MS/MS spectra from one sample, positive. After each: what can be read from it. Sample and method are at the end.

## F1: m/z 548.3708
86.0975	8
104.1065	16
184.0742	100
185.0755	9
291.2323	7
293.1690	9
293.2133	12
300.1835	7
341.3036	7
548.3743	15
lysophosphatidylcholine; LPC 20:2; C28H54NO7P; [M+H]+. Double-bond position and branching are not determined. tR 7.2 min.
Peak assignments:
- 104.1065 = C5H14NO+
- 291.2323 = C19H31O2+
- 293.2133 = C21H27N+•
- 341.3036 = C21H41O3+
- 548.3743 = C28H55NO7P+ (precursor)

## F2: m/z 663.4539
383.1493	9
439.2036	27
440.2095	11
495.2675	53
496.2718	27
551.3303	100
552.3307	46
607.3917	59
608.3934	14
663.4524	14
Tentative: Tris(2,4-di-tert-butylphenyl)phosphate (C42H63O4P, [M+H]+), CC(C)(C)c1ccc(OP(=O)(Oc2ccc(C(C)(C)C)cc2C(C)(C)C)Oc2ccc(C(C)(C)C)cc2C(C)(C)C)c(C(C)(C)C)c1, or a close isomer. (Organic phosphoric acids and derivatives). tR 10.6 min.
Peak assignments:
- 439.2036 = C26H32O4P+
- 495.2675 = C30H40O4P+
- 496.2718 = C30H41O4P+•
- 551.3303 = C34H48O4P+
- 607.3917 = C38H56O4P+
- 663.4524 = C42H64O4P+ (precursor)

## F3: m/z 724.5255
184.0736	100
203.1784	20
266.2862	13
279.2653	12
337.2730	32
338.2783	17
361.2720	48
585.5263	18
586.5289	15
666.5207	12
Best ion formula, uncertain: C41H75NO7P+. Class: Glycerophospholipids. Confidence 0.75. tR 11.8 min.
Peak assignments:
- 203.1784 = C15H23+
- 337.2730 = C21H37O3+
- 361.2720 = C23H37O3+
- 585.5263 = C39H69O3+
- 666.5207 = C39H73NO5P+

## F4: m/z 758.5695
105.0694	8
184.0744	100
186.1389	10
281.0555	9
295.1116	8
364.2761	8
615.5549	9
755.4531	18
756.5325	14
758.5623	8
Composition C42H81NO8P+; not identified further. Class: Glycerophospholipids. Confidence 1.00. tR 12.1 min.
Peak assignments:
- 105.0694 = C8H9+
- 186.1389 = C14H18+•
- 281.0555 = C13H14O5P+
- 758.5623 = C42H81NO8P+ (precursor)

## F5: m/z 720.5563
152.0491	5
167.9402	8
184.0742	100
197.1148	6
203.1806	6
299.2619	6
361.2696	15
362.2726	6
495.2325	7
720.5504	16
phosphatidylcholine; PC 31:0; C39H78NO8P; [M+H]+. tR 12.2 min.
Peak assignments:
- 152.0491 = C11H6N+
- 720.5504 = C39H79NO8P+ (precursor)

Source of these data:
Species named by the depositors: Pseudomonas aeruginosa group
Mass spectrometer: maXis
Material: sputum (uncultured)
Health: cystic fibrosis
Data set: WinCF pH Experiments
MassIVE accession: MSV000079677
